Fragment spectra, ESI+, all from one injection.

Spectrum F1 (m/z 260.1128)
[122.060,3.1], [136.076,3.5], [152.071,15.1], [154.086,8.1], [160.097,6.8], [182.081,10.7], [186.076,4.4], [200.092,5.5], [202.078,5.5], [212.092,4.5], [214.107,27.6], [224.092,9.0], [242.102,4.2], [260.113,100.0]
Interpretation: Ion formula C11H18NO6+; adduct and structure open. Class: Carboxylic acids and derivatives. Estimated probability 1.00. Eluted at 0.9 min.
Peak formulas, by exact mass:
- 260.113 = precursor
- 242.102 = C11H16NO5+ (loss of H2O)
- 224.092 = C11H14NO4+ (loss of 2 H2O)
- 214.107 = C10H16NO4+ (loss of CH2O2)
- 212.092 = C10H14NO4+ (loss of CH4O2)
- 200.092 = C9H14NO4+ (loss of C2H4O2)
- 186.076 = C8H12NO4+ (loss of C3H6O2)
- 182.081 = C9H12NO3+ (loss of C2H6O3)
- 160.097 = C7H14NO3+ (loss of C4H4O3)
- 154.086 = C8H12NO2+ (loss of C3H6O4)
- 152.071 = C8H10NO2+ (loss of C3H8O4)
- 136.076 = C8H10NO+ (loss of C3H8O5)
- 122.060 = C7H8NO+ (loss of C4H10O5)

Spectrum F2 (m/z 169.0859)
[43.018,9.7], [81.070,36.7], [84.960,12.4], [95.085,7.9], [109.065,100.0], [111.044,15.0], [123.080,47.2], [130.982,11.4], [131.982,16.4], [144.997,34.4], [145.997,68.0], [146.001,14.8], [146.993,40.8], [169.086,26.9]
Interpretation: Ion C9H13O3+, likely [M+H]+ of C9H12O3; structure open. Estimated probability 0.92. Eluted at 0.9 min.
Peak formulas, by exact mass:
- 169.086 = precursor
- 111.044 = C6H7O2+ (loss of C3H6O)
- 109.065 = C7H9O+ (loss of C2H4O2)
- 95.085 = C7H11+ (loss of C2H2O3)
- 81.070 = C6H9+ (loss of C3H4O3)
- 43.018 = C2H3O+ (loss of C7H10O2)
Ranked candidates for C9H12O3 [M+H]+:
- Epoxyoxophorone, CC1(C)CC(=O)C2OC2(C)C1=O (0.06)
- 3-acetyl-4-ethenyl-5-methyloxolan-2-one, C=CC1C(C)OC(=O)C1C(C)=O (0.03)
- methyl 2-(2-methyl-5-oxocyclopenten-1-yl)acetate, COC(=O)CC1=C(C)CCC1=O (0.03)
- not listed (0.88)

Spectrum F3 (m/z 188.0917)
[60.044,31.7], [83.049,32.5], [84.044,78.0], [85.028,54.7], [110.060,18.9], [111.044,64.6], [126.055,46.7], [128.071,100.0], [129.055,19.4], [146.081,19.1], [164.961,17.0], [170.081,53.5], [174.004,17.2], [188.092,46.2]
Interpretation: Ion formula C8H14NO4+; adduct and structure open. Class: Organooxygen compounds. Estimated probability 1.00. Eluted at 0.9 min.
Peak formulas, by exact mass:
- 188.092 = precursor
- 170.081 = C8H12NO3+ (loss of H2O)
- 146.081 = C6H12NO3+ (loss of C2H2O)
- 129.055 = C6H9O3+ (loss of C2H5NO)
- 128.071 = C6H10NO2+ (loss of C2H4O2)
- 126.055 = C6H8NO2+ (loss of C2H6O2)
- 111.044 = C6H7O2+ (loss of C2H7NO2)
- 110.060 = C6H8NO+ (loss of C2H6O3)
- 85.028 = C4H5O2+ (loss of C4H9NO2)
- 84.044 = C4H6NO+ (loss of C4H8O3)
- 83.049 = C5H7O+ (loss of C3H7NO3)
- 60.044 = C2H6NO+ (loss of C6H8O3)

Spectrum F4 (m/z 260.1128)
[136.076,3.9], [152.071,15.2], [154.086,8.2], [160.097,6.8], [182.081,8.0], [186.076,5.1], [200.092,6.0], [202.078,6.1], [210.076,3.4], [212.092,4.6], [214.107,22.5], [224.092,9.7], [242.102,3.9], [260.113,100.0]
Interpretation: Ion formula C11H18NO6+; adduct and structure open. Class: Carboxylic acids and derivatives. Estimated probability 1.00. Eluted at 1.0 min.
Peak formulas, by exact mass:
- 260.113 = precursor
- 242.102 = C11H16NO5+ (loss of H2O)
- 224.092 = C11H14NO4+ (loss of 2 H2O)
- 214.107 = C10H16NO4+ (loss of CH2O2)
- 212.092 = C10H14NO4+ (loss of CH4O2)
- 210.076 = C10H12NO4+ (loss of CH6O2)
- 200.092 = C9H14NO4+ (loss of C2H4O2)
- 186.076 = C8H12NO4+ (loss of C3H6O2)
- 182.081 = C9H12NO3+ (loss of C2H6O3)
- 160.097 = C7H14NO3+ (loss of C4H4O3)
- 154.086 = C8H12NO2+ (loss of C3H6O4)
- 152.071 = C8H10NO2+ (loss of C3H8O4)
- 136.076 = C8H10NO+ (loss of C3H8O5)

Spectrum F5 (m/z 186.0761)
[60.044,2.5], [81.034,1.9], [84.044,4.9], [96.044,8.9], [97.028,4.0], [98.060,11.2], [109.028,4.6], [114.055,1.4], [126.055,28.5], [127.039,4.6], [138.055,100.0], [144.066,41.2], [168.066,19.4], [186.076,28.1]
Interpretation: Ion formula C8H12NO4+; adduct and structure open. Class: Organooxygen compounds. May be an in-source fragment. Estimated probability 1.00. Eluted at 1.1 min.
Peak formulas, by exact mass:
- 186.076 = precursor
- 168.066 = C8H10NO3+ (loss of H2O)
- 144.066 = C6H10NO3+ (loss of C2H2O)
- 138.055 = C7H8NO2+ (loss of CH4O2)
- 127.039 = C6H7O3+ (loss of C2H5NO)
- 126.055 = C6H8NO2+ (loss of C2H4O2)
- 109.028 = C6H5O2+ (loss of C2H7NO2)
- 98.060 = C5H8NO+ (loss of C3H4O3)
- 96.044 = C5H6NO+ (loss of C3H6O3)
- 84.044 = C4H6NO+ (loss of C4H6O3)

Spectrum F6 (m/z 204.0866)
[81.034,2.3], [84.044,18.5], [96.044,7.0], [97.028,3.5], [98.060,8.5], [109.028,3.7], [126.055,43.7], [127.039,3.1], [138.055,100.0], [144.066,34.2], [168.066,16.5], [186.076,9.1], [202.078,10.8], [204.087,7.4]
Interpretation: Ion formula C8H14NO5+; adduct and structure open. Class: Organooxygen compounds. May be an in-source fragment. Estimated probability 1.00. Eluted at 1.1 min.
Peak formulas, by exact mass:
- 204.087 = precursor
- 186.076 = C8H12NO4+ (loss of H2O)
- 168.066 = C8H10NO3+ (loss of 2 H2O)
- 144.066 = C6H10NO3+ (loss of C2H4O2)
- 138.055 = C7H8NO2+ (loss of CH6O3)
- 126.055 = C6H8NO2+ (loss of C2H6O3)
- 98.060 = C5H8NO+ (loss of C3H6O4)
- 96.044 = C5H6NO+ (loss of C3H8O4)
- 84.044 = C4H6NO+ (loss of C4H8O4)

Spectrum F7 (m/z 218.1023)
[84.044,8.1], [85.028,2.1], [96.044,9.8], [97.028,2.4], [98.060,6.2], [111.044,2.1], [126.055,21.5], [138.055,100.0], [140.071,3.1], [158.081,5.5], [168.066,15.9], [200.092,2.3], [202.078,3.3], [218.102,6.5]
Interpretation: Ion formula C9H16NO5+; adduct and structure open. Class: Organooxygen compounds. May be an in-source fragment. Estimated probability 1.00. Eluted at 1.1 min.
Peak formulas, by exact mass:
- 218.102 = precursor
- 168.066 = C8H10NO3+ (loss of CH6O2)
- 158.081 = C7H12NO3+ (loss of C2H4O2)
- 138.055 = C7H8NO2+ (loss of C2H8O3)
- 126.055 = C6H8NO2+ (loss of C3H8O3)
- 98.060 = C5H8NO+ (loss of C4H8O4)
- 96.044 = C5H6NO+ (loss of C4H10O4)
- 84.044 = C4H6NO+ (loss of C5H10O4)

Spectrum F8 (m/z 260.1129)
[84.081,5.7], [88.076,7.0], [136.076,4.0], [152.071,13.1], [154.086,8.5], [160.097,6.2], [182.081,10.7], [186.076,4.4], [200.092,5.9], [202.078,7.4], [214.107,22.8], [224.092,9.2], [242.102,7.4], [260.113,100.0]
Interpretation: Ion formula C11H18NO6+; adduct and structure open. Class: Carboxylic acids and derivatives. Estimated probability 1.00. Eluted at 1.1 min.
Peak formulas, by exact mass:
- 260.113 = precursor
- 242.102 = C11H16NO5+ (loss of H2O)
- 224.092 = C11H14NO4+ (loss of 2 H2O)
- 214.107 = C10H16NO4+ (loss of CH2O2)
- 200.092 = C9H14NO4+ (loss of C2H4O2)
- 186.076 = C8H12NO4+ (loss of C3H6O2)
- 182.081 = C9H12NO3+ (loss of C2H6O3)
- 160.097 = C7H14NO3+ (loss of C4H4O3)
- 154.086 = C8H12NO2+ (loss of C3H6O4)
- 152.071 = C8H10NO2+ (loss of C3H8O4)
- 136.076 = C8H10NO+ (loss of C3H8O5)
- 88.076 = C4H10NO+ (loss of C7H8O5)
- 84.081 = C5H10N+ (loss of C6H8O6)

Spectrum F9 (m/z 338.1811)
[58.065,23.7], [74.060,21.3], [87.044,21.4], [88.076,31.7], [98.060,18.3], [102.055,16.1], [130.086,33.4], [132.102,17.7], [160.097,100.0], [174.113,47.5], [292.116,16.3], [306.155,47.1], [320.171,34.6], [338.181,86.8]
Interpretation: Ion formula C14H28NO8+; adduct and structure open. Class: Organooxygen compounds. Estimated probability 0.99. Eluted at 1.1 min.
Peak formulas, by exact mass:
- 338.181 = precursor
- 320.171 = C14H26NO7+ (loss of H2O)
- 306.155 = C13H24NO7+ (loss of CH4O)
- 174.113 = C8H16NO3+ (loss of C6H12O5)
- 160.097 = C7H14NO3+ (loss of C7H14O5)
- 132.102 = C6H14NO2+
- 130.086 = C6H12NO2+
- 102.055 = C4H8NO2+
- 98.060 = C5H8NO+
- 88.076 = C4H10NO+
- 87.044 = C4H7O2+
- 74.060 = C3H8NO+
- 58.065 = C3H8N+

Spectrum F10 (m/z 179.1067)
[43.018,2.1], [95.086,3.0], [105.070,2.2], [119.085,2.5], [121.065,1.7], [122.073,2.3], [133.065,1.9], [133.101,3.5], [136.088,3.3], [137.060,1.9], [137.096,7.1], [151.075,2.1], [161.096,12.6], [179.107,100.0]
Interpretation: Ion C11H15O2+, likely [M+H]+ of C11H14O2; structure open. Class: Organooxygen compounds. Estimated probability 0.78. Eluted at 1.1 min.
Peak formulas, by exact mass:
- 179.107 = precursor
- 161.096 = C11H13O+ (loss of H2O)
- 151.075 = C9H11O2+ (loss of C2H4)
- 137.060 = C8H9O2+ (loss of C3H6)
- 136.088 = C9H12O+•
- 133.101 = C10H13+ (loss of CH2O2)
- 133.065 = C9H9O+ (loss of C2H6O)
- 122.073 = C8H10O+•
- 121.065 = C8H9O+ (loss of C3H6O)
- 119.085 = C9H11+ (loss of C2H4O2)
- 105.070 = C8H9+ (loss of C3H6O2)
- 95.086 = C7H11+ (loss of C4H4O2)
- 43.018 = C2H3O+ (loss of C9H12O)
Ranked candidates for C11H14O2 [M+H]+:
- 3-acetyl-2,4,4-trimethylcyclohexa-2,5-dien-1-one, CC(=O)C1=C(C)C(=O)C=CC1(C)C (0.16)
- 2,6-dimethyl-6-(2-oxopropyl)cyclohexa-2,4-dien-1-one, CC(=O)CC1(C)C=CC=C(C)C1=O (0.10)
- 5-acetyl-4,6,6-trimethylcyclohexa-2,4-dien-1-one, CC(=O)C1=C(C)C=CC(=O)C1(C)C (0.07)
- not listed (0.67)

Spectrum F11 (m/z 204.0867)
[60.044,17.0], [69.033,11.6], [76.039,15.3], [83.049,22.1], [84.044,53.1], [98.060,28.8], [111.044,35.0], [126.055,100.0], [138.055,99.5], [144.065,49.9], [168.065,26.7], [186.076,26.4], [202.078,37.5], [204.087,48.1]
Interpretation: Ion formula C8H14NO5+; adduct and structure open. Estimated probability 1.00. Eluted at 1.2 min.
Peak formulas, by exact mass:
- 204.087 = precursor
- 186.076 = C8H12NO4+ (loss of H2O)
- 168.065 = C8H10NO3+ (loss of 2 H2O)
- 144.065 = C6H10NO3+ (loss of C2H4O2)
- 138.055 = C7H8NO2+ (loss of CH6O3)
- 126.055 = C6H8NO2+ (loss of C2H6O3)
- 111.044 = C6H7O2+ (loss of C2H7NO3)
- 98.060 = C5H8NO+ (loss of C3H6O4)
- 84.044 = C4H6NO+ (loss of C4H8O4)
- 83.049 = C5H7O+ (loss of C3H7NO4)
- 76.039 = C2H6NO2+ (loss of C6H8O3)
- 69.033 = C4H5O+ (loss of C4H9NO4)
- 60.044 = C2H6NO+ (loss of C6H8O4)

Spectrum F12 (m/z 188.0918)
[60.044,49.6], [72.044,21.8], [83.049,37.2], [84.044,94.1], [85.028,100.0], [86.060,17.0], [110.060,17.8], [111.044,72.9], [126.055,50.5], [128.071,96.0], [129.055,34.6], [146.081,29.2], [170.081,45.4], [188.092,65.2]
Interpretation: Ion formula C8H14NO4+; adduct and structure open. Class: Organooxygen compounds. Estimated probability 1.00. Eluted at 1.2 min.
Peak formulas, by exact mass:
- 188.092 = precursor
- 170.081 = C8H12NO3+ (loss of H2O)
- 146.081 = C6H12NO3+ (loss of C2H2O)
- 129.055 = C6H9O3+ (loss of C2H5NO)
- 128.071 = C6H10NO2+ (loss of C2H4O2)
- 126.055 = C6H8NO2+ (loss of C2H6O2)
- 111.044 = C6H7O2+ (loss of C2H7NO2)
- 110.060 = C6H8NO+ (loss of C2H6O3)
- 86.060 = C4H8NO+ (loss of C4H6O3)
- 85.028 = C4H5O2+ (loss of C4H9NO2)
- 84.044 = C4H6NO+ (loss of C4H8O3)
- 83.049 = C5H7O+ (loss of C3H7NO3)
- 72.044 = C3H6NO+ (loss of C5H8O3)
- 60.044 = C2H6NO+ (loss of C6H8O3)

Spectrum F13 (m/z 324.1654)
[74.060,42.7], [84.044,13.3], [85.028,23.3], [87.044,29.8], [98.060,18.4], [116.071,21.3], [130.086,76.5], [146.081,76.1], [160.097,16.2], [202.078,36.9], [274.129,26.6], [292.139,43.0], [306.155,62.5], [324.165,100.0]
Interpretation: Ion formula C13H26NO8+; adduct and structure open. Class: Organooxygen compounds. Estimated probability 1.00. Eluted at 1.2 min.
Peak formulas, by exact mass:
- 324.165 = precursor
- 306.155 = C13H24NO7+ (loss of H2O)
- 292.139 = C12H22NO7+ (loss of CH4O)
- 274.129 = C12H20NO6+ (loss of CH6O2)
- 160.097 = C7H14NO3+ (loss of C6H12O5)
- 146.081 = C6H12NO3+ (loss of C7H14O5)
- 130.086 = C6H12NO2+ (loss of C7H14O6)
- 116.071 = C5H10NO2+
- 98.060 = C5H8NO+
- 87.044 = C4H7O2+
- 85.028 = C4H5O2+
- 84.044 = C4H6NO+
- 74.060 = C3H8NO+

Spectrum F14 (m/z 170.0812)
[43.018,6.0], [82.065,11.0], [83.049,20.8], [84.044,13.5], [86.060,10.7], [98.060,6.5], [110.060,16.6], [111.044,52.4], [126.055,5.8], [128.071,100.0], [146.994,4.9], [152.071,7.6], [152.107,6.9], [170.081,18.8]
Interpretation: Level 3: related to the [M+H]+ ion of 2-Acetamidophenol, CC(=O)Nc1ccccc1O, with +H2O (+18.0106 Da). (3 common, 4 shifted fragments) Ion formula C8H12NO3+. The formula is firmer than the structure. Possibly an in-source product of F12. Eluted at 1.2 min.
Peak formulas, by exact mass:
- 170.081 = precursor
- 152.071 = C8H10NO2+ (loss of H2O)
- 128.071 = C6H10NO2+ (loss of C2H2O)
- 111.044 = C6H7O2+ (loss of C2H5NO)
- 110.060 = C6H8NO+ (loss of C2H4O2)
- 98.060 = C5H8NO+ (loss of C3H4O2)
- 83.049 = C5H7O+ (loss of C3H5NO2)
- 82.065 = C5H8N+ (loss of C3H4O3)

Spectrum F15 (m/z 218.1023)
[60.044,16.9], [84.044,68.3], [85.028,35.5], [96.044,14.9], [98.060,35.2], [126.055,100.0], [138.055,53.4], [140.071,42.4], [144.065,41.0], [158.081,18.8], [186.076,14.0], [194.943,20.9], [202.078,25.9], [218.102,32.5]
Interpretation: Ion formula C9H16NO5+; adduct and structure open. May be an in-source fragment. Estimated probability 1.00. Eluted at 1.2 min.
Peak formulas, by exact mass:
- 218.102 = precursor
- 186.076 = C8H12NO4+ (loss of CH4O)
- 158.081 = C7H12NO3+ (loss of C2H4O2)
- 144.065 = C6H10NO3+ (loss of C3H6O2)
- 140.071 = C7H10NO2+ (loss of C2H6O3)
- 138.055 = C7H8NO2+ (loss of C2H8O3)
- 126.055 = C6H8NO2+ (loss of C3H8O3)
- 98.060 = C5H8NO+ (loss of C4H8O4)
- 96.044 = C5H6NO+ (loss of C4H10O4)
- 85.028 = C4H5O2+ (loss of C5H11NO3)
- 84.044 = C4H6NO+ (loss of C5H10O4)
- 60.044 = C2H6NO+ (loss of C7H10O4)

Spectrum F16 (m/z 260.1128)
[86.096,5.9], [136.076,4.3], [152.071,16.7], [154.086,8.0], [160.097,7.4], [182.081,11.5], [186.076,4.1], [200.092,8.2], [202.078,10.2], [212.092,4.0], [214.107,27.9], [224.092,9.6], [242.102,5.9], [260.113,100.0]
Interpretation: Ion formula C11H18NO6+; adduct and structure open. Class: Carboxylic acids and derivatives. Estimated probability 1.00. Eluted at 1.2 min.
Peak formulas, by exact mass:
- 260.113 = precursor
- 242.102 = C11H16NO5+ (loss of H2O)
- 224.092 = C11H14NO4+ (loss of 2 H2O)
- 214.107 = C10H16NO4+ (loss of CH2O2)
- 212.092 = C10H14NO4+ (loss of CH4O2)
- 200.092 = C9H14NO4+ (loss of C2H4O2)
- 186.076 = C8H12NO4+ (loss of C3H6O2)
- 182.081 = C9H12NO3+ (loss of C2H6O3)
- 160.097 = C7H14NO3+ (loss of C4H4O3)
- 154.086 = C8H12NO2+ (loss of C3H6O4)
- 152.071 = C8H10NO2+ (loss of C3H8O4)
- 136.076 = C8H10NO+ (loss of C3H8O5)
- 86.096 = C5H12N+ (loss of C6H6O6)

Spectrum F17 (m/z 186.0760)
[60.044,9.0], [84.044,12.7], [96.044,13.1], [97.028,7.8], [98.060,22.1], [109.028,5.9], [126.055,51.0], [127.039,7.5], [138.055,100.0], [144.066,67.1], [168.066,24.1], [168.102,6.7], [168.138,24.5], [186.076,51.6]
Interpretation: Ion formula C8H12NO4+; adduct and structure open. Estimated probability 1.00. Eluted at 1.2 min.
Peak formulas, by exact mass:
- 186.076 = precursor
- 168.066 = C8H10NO3+ (loss of H2O)
- 144.066 = C6H10NO3+ (loss of C2H2O)
- 138.055 = C7H8NO2+ (loss of CH4O2)
- 127.039 = C6H7O3+ (loss of C2H5NO)
- 126.055 = C6H8NO2+ (loss of C2H4O2)
- 109.028 = C6H5O2+ (loss of C2H7NO2)
- 98.060 = C5H8NO+ (loss of C3H4O3)
- 97.028 = C5H5O2+ (loss of C3H7NO2)
- 96.044 = C5H6NO+ (loss of C3H6O3)
- 84.044 = C4H6NO+ (loss of C4H6O3)
- 60.044 = C2H6NO+ (loss of C6H6O3)

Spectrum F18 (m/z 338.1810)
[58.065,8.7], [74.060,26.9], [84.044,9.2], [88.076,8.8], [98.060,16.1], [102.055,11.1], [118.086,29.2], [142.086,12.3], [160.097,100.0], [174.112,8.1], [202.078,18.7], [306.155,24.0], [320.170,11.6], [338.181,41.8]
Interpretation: Ion formula C14H28NO8+; adduct and structure open. Class: Organooxygen compounds. Estimated probability 1.00. Eluted at 1.3 min.
Peak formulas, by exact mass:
- 338.181 = precursor
- 320.170 = C14H26NO7+ (loss of H2O)
- 306.155 = C13H24NO7+ (loss of CH4O)
- 174.112 = C8H16NO3+ (loss of C6H12O5)
- 160.097 = C7H14NO3+ (loss of C7H14O5)
- 142.086 = C7H12NO2+ (loss of C7H16O6)
- 118.086 = C5H12NO2+
- 102.055 = C4H8NO2+
- 98.060 = C5H8NO+
- 88.076 = C4H10NO+
- 84.044 = C4H6NO+
- 74.060 = C3H8NO+
- 58.065 = C3H8N+

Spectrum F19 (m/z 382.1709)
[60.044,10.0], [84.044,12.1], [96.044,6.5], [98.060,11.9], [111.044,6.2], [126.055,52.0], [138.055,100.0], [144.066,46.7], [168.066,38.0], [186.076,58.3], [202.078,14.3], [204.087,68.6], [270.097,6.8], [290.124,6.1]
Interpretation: Ion C15H28NO10+, likely [M+H]+ of C15H27NO10; structure open. Class: Organooxygen compounds. Estimated probability 0.98. Eluted at 1.3 min.
Peak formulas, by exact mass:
- 290.124 = C12H20NO7+ (loss of C3H8O3)
- 270.097 = C12H16NO6+ (loss of C3H12O4)
- 204.087 = C8H14NO5+ (loss of C7H14O5)
- 186.076 = C8H12NO4+ (loss of C7H16O6)
- 168.066 = C8H10NO3+
- 144.066 = C6H10NO3+
- 138.055 = C7H8NO2+
- 126.055 = C6H8NO2+
- 111.044 = C6H7O2+
- 98.060 = C5H8NO+
- 96.044 = C5H6NO+
- 84.044 = C4H6NO+
- 60.044 = C2H6NO+

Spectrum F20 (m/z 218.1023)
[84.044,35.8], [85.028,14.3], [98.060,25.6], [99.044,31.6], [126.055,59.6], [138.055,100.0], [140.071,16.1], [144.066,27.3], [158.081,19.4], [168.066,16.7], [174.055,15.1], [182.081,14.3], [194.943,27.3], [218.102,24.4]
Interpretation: Ion formula C9H16NO5+; adduct and structure open. May be an in-source fragment. Estimated probability 1.00. Eluted at 1.3 min.
Peak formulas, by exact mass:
- 218.102 = precursor
- 182.081 = C9H12NO3+ (loss of 2 H2O)
- 168.066 = C8H10NO3+ (loss of CH6O2)
- 158.081 = C7H12NO3+ (loss of C2H4O2)
- 144.066 = C6H10NO3+ (loss of C3H6O2)
- 140.071 = C7H10NO2+ (loss of C2H6O3)
- 138.055 = C7H8NO2+ (loss of C2H8O3)
- 126.055 = C6H8NO2+ (loss of C3H8O3)
- 99.044 = C5H7O2+ (loss of C4H9NO3)
- 98.060 = C5H8NO+ (loss of C4H8O4)
- 85.028 = C4H5O2+ (loss of C5H11NO3)
- 84.044 = C4H6NO+ (loss of C5H10O4)

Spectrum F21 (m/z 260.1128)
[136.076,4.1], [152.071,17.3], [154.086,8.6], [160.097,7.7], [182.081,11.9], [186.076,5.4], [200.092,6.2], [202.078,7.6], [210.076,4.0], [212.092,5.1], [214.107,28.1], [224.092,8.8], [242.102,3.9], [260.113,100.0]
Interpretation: Ion C11H18NO6+, likely [M+H]+ of C11H17NO6; structure open. Class: Carboxylic acids and derivatives. Estimated probability 0.97. Eluted at 1.3 min.
Peak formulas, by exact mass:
- 260.113 = precursor
- 242.102 = C11H16NO5+ (loss of H2O)
- 224.092 = C11H14NO4+ (loss of 2 H2O)
- 214.107 = C10H16NO4+ (loss of CH2O2)
- 212.092 = C10H14NO4+ (loss of CH4O2)
- 210.076 = C10H12NO4+ (loss of CH6O2)
- 200.092 = C9H14NO4+ (loss of C2H4O2)
- 186.076 = C8H12NO4+ (loss of C3H6O2)
- 182.081 = C9H12NO3+ (loss of C2H6O3)
- 160.097 = C7H14NO3+ (loss of C4H4O3)
- 154.086 = C8H12NO2+ (loss of C3H6O4)
- 152.071 = C8H10NO2+ (loss of C3H8O4)
- 136.076 = C8H10NO+ (loss of C3H8O5)

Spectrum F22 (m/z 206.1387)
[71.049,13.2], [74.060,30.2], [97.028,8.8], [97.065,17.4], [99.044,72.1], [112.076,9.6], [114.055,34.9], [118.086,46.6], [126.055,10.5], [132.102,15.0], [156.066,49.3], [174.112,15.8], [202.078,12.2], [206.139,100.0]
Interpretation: Ion formula C9H20NO4+; adduct and structure open. Estimated probability 0.94. Eluted at 1.3 min.
Peak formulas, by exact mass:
- 206.139 = precursor
- 174.112 = C8H16NO3+ (loss of CH4O)
- 132.102 = C6H14NO2+ (loss of C3H6O2)
- 126.055 = C6H8NO2+ (loss of C3H12O2)
- 118.086 = C5H12NO2+ (loss of C4H8O2)
- 112.076 = C6H10NO+ (loss of C3H10O3)
- 99.044 = C5H7O2+ (loss of C4H13NO2)
- 97.065 = C6H9O+ (loss of C3H11NO3)
- 97.028 = C5H5O2+ (loss of C4H15NO2)
- 74.060 = C3H8NO+ (loss of C6H12O3)
- 71.049 = C4H7O+ (loss of C5H13NO3)

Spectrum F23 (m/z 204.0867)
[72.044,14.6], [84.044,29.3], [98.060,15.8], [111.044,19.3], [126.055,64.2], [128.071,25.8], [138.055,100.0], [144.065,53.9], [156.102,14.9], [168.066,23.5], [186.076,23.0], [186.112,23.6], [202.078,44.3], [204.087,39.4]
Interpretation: Ion formula C8H14NO5+; adduct and structure open. Estimated probability 1.00. Eluted at 1.3 min.
Peak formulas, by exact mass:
- 204.087 = precursor
- 186.076 = C8H12NO4+ (loss of H2O)
- 168.066 = C8H10NO3+ (loss of 2 H2O)
- 144.065 = C6H10NO3+ (loss of C2H4O2)
- 138.055 = C7H8NO2+ (loss of CH6O3)
- 128.071 = C6H10NO2+ (loss of C2H4O3)
- 126.055 = C6H8NO2+ (loss of C2H6O3)
- 111.044 = C6H7O2+ (loss of C2H7NO3)
- 98.060 = C5H8NO+ (loss of C3H6O4)
- 84.044 = C4H6NO+ (loss of C4H8O4)
- 72.044 = C3H6NO+ (loss of C5H8O4)

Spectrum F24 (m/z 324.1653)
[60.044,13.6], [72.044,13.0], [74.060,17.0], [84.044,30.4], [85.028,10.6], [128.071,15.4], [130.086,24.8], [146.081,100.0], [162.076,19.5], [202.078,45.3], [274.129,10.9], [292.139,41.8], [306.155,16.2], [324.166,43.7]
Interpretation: Ion C13H26NO8+, likely [M+H]+ of C13H25NO8; structure open. Class: Organooxygen compounds. Estimated probability 0.97. Eluted at 1.3 min.
Peak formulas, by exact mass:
- 324.166 = precursor
- 306.155 = C13H24NO7+ (loss of H2O)
- 292.139 = C12H22NO7+ (loss of CH4O)
- 274.129 = C12H20NO6+ (loss of CH6O2)
- 162.076 = C6H12NO4+ (loss of C7H14O4)
- 146.081 = C6H12NO3+ (loss of C7H14O5)
- 130.086 = C6H12NO2+ (loss of C7H14O6)
- 128.071 = C6H10NO2+ (loss of C7H16O6)
- 85.028 = C4H5O2+
- 84.044 = C4H6NO+
- 74.060 = C3H8NO+
- 72.044 = C3H6NO+
- 60.044 = C2H6NO+

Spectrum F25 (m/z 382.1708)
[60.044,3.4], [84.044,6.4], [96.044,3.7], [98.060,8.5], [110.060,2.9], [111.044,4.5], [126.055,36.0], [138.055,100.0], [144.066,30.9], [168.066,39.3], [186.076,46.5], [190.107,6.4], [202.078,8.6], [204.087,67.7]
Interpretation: Ion C15H28NO10+, likely [M+H]+ of C15H27NO10; structure open. Class: Organooxygen compounds. Estimated probability 0.99. Eluted at 1.4 min.
Peak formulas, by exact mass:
- 204.087 = C8H14NO5+ (loss of C7H14O5)
- 190.107 = C8H16NO4+ (loss of C7H12O6)
- 186.076 = C8H12NO4+ (loss of C7H16O6)
- 168.066 = C8H10NO3+
- 144.066 = C6H10NO3+
- 138.055 = C7H8NO2+
- 126.055 = C6H8NO2+
- 111.044 = C6H7O2+
- 98.060 = C5H8NO+
- 84.044 = C4H6NO+

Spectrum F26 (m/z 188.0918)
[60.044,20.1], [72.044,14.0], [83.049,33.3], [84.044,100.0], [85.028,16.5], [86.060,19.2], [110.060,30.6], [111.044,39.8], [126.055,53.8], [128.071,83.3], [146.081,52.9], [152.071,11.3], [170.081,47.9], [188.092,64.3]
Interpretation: Ion formula C8H14NO4+; adduct and structure open. Class: Organooxygen compounds. Estimated probability 1.00. Eluted at 1.4 min.
Peak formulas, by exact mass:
- 188.092 = precursor
- 170.081 = C8H12NO3+ (loss of H2O)
- 152.071 = C8H10NO2+ (loss of 2 H2O)
- 146.081 = C6H12NO3+ (loss of C2H2O)
- 128.071 = C6H10NO2+ (loss of C2H4O2)
- 126.055 = C6H8NO2+ (loss of C2H6O2)
- 111.044 = C6H7O2+ (loss of C2H7NO2)
- 110.060 = C6H8NO+ (loss of C2H6O3)
- 86.060 = C4H8NO+ (loss of C4H6O3)
- 85.028 = C4H5O2+ (loss of C4H9NO2)
- 84.044 = C4H6NO+ (loss of C4H8O3)
- 83.049 = C5H7O+ (loss of C3H7NO3)
- 72.044 = C3H6NO+ (loss of C5H8O3)
- 60.044 = C2H6NO+ (loss of C6H8O3)

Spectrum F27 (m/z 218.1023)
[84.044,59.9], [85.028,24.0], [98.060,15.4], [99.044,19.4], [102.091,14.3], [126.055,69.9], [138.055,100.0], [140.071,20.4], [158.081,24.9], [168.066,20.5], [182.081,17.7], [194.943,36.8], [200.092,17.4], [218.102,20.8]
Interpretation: Ion formula C9H16NO5+; adduct and structure open. May be an in-source fragment. Estimated probability 1.00. Eluted at 1.4 min.
Peak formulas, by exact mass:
- 218.102 = precursor
- 200.092 = C9H14NO4+ (loss of H2O)
- 182.081 = C9H12NO3+ (loss of 2 H2O)
- 168.066 = C8H10NO3+ (loss of CH6O2)
- 158.081 = C7H12NO3+ (loss of C2H4O2)
- 140.071 = C7H10NO2+ (loss of C2H6O3)
- 138.055 = C7H8NO2+ (loss of C2H8O3)
- 126.055 = C6H8NO2+ (loss of C3H8O3)
- 102.091 = C5H12NO+ (loss of C4H4O4)
- 99.044 = C5H7O2+ (loss of C4H9NO3)
- 98.060 = C5H8NO+ (loss of C4H8O4)
- 85.028 = C4H5O2+ (loss of C5H11NO3)
- 84.044 = C4H6NO+ (loss of C5H10O4)

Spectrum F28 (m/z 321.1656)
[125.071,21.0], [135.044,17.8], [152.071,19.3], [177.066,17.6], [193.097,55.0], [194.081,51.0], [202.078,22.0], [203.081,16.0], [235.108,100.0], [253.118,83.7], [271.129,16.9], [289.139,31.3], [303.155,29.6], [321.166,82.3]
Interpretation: Ion C13H25N2O7+, likely [M+H]+ of C13H24N2O7; structure open. Estimated probability 0.88. Eluted at 1.4 min.
Peak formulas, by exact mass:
- 321.166 = precursor
- 303.155 = C13H23N2O6+ (loss of H2O)
- 289.139 = C12H21N2O6+ (loss of CH4O)
- 271.129 = C12H19N2O5+ (loss of CH6O2)
- 253.118 = C12H17N2O4+ (loss of CH8O3)
- 235.108 = C12H15N2O3+ (loss of CH10O4)
- 203.081 = C11H11N2O2+ (loss of C2H14O5)
- 194.081 = C10H12NO3+ (loss of C3H13NO4)
- 193.097 = C10H13N2O2+ (loss of C3H12O5)
- 152.071 = C8H10NO2+ (loss of C5H15NO5)
- 135.044 = C8H7O2+ (loss of C5H18N2O5)
- 125.071 = C6H9N2O+ (loss of C7H16O6)

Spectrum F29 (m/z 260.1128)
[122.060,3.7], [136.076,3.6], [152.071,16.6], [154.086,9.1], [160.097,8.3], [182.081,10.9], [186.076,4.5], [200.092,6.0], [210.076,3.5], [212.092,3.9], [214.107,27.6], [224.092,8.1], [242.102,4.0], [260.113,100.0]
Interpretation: Ion C11H18NO6+, likely [M+H]+ of C11H17NO6; structure open. Class: Carboxylic acids and derivatives. Estimated probability 0.97. Eluted at 1.4 min.
Peak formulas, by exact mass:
- 260.113 = precursor
- 242.102 = C11H16NO5+ (loss of H2O)
- 224.092 = C11H14NO4+ (loss of 2 H2O)
- 214.107 = C10H16NO4+ (loss of CH2O2)
- 212.092 = C10H14NO4+ (loss of CH4O2)
- 210.076 = C10H12NO4+ (loss of CH6O2)
- 200.092 = C9H14NO4+ (loss of C2H4O2)
- 186.076 = C8H12NO4+ (loss of C3H6O2)
- 182.081 = C9H12NO3+ (loss of C2H6O3)
- 160.097 = C7H14NO3+ (loss of C4H4O3)
- 154.086 = C8H12NO2+ (loss of C3H6O4)
- 152.071 = C8H10NO2+ (loss of C3H8O4)
- 136.076 = C8H10NO+ (loss of C3H8O5)
- 122.060 = C7H8NO+ (loss of C4H10O5)

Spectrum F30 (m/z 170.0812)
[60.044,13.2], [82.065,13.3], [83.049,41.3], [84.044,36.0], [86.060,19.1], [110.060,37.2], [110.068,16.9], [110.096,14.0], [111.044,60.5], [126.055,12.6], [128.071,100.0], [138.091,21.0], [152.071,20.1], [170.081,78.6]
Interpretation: Ion formula C8H12NO3+; adduct and structure open. Estimated probability 1.00. Eluted at 1.4 min.
Peak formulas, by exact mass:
- 170.081 = precursor
- 152.071 = C8H10NO2+ (loss of H2O)
- 128.071 = C6H10NO2+ (loss of C2H2O)
- 126.055 = C6H8NO2+ (loss of C2H4O)
- 111.044 = C6H7O2+ (loss of C2H5NO)
- 110.060 = C6H8NO+ (loss of C2H4O2)
- 86.060 = C4H8NO+ (loss of C4H4O2)
- 84.044 = C4H6NO+ (loss of C4H6O2)
- 83.049 = C5H7O+ (loss of C3H5NO2)
- 82.065 = C5H8N+ (loss of C3H4O3)
- 60.044 = C2H6NO+ (loss of C6H6O2)

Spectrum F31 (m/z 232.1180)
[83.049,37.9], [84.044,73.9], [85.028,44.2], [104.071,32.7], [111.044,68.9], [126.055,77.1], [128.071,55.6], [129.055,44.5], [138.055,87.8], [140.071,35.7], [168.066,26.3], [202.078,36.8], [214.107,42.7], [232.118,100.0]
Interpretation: Ion formula C10H18NO5+; adduct and structure open. Estimated probability 1.00. Eluted at 1.4 min.
Peak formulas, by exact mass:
- 232.118 = precursor
- 214.107 = C10H16NO4+ (loss of H2O)
- 168.066 = C8H10NO3+ (loss of C2H8O2)
- 140.071 = C7H10NO2+ (loss of C3H8O3)
- 138.055 = C7H8NO2+ (loss of C3H10O3)
- 129.055 = C6H9O3+ (loss of C4H9NO2)
- 128.071 = C6H10NO2+ (loss of C4H8O3)
- 126.055 = C6H8NO2+ (loss of C4H10O3)
- 111.044 = C6H7O2+ (loss of C4H11NO3)
- 104.071 = C4H10NO2+ (loss of C6H8O3)
- 85.028 = C4H5O2+ (loss of C6H13NO3)
- 84.044 = C4H6NO+ (loss of C6H12O4)
- 83.049 = C5H7O+ (loss of C5H11NO4)

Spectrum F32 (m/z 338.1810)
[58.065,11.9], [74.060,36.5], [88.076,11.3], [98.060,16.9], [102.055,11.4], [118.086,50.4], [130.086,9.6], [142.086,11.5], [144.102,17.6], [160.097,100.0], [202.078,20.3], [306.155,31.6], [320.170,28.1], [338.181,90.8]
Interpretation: Ion formula C14H28NO8+; adduct and structure open. Class: Organooxygen compounds. Estimated probability 1.00. Eluted at 1.5 min.
Peak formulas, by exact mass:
- 338.181 = precursor
- 320.170 = C14H26NO7+ (loss of H2O)
- 306.155 = C13H24NO7+ (loss of CH4O)
- 160.097 = C7H14NO3+ (loss of C7H14O5)
- 144.102 = C7H14NO2+ (loss of C7H14O6)
- 142.086 = C7H12NO2+ (loss of C7H16O6)
- 130.086 = C6H12NO2+
- 118.086 = C5H12NO2+
- 102.055 = C4H8NO2+
- 98.060 = C5H8NO+
- 88.076 = C4H10NO+
- 74.060 = C3H8NO+
- 58.065 = C3H8N+

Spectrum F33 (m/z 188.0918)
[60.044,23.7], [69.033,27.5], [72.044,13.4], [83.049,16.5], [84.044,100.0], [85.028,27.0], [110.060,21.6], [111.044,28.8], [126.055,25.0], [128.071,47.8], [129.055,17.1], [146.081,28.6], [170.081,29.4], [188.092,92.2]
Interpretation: Ion formula C8H14NO4+; adduct and structure open. Class: Organooxygen compounds. Estimated probability 1.00. Eluted at 1.5 min.
Peak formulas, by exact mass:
- 188.092 = precursor
- 170.081 = C8H12NO3+ (loss of H2O)
- 146.081 = C6H12NO3+ (loss of C2H2O)
- 129.055 = C6H9O3+ (loss of C2H5NO)
- 128.071 = C6H10NO2+ (loss of C2H4O2)
- 126.055 = C6H8NO2+ (loss of C2H6O2)
- 111.044 = C6H7O2+ (loss of C2H7NO2)
- 110.060 = C6H8NO+ (loss of C2H6O3)
- 85.028 = C4H5O2+ (loss of C4H9NO2)
- 84.044 = C4H6NO+ (loss of C4H8O3)
- 83.049 = C5H7O+ (loss of C3H7NO3)
- 72.044 = C3H6NO+ (loss of C5H8O3)
- 69.033 = C4H5O+ (loss of C4H9NO3)
- 60.044 = C2H6NO+ (loss of C6H8O3)

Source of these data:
MS platform: Orbitrap Exploris 120
Preparation in this study: Positive mode LC-MS/MS on an Orbitrap Exploris 120, data-dependent MS2 acquisition.
Method: positive mode, MS2, Orbitrap Exploris 120
Material: marine dissolved organic matter
Data set: DOM Interlab LCMS Study - Lab 19
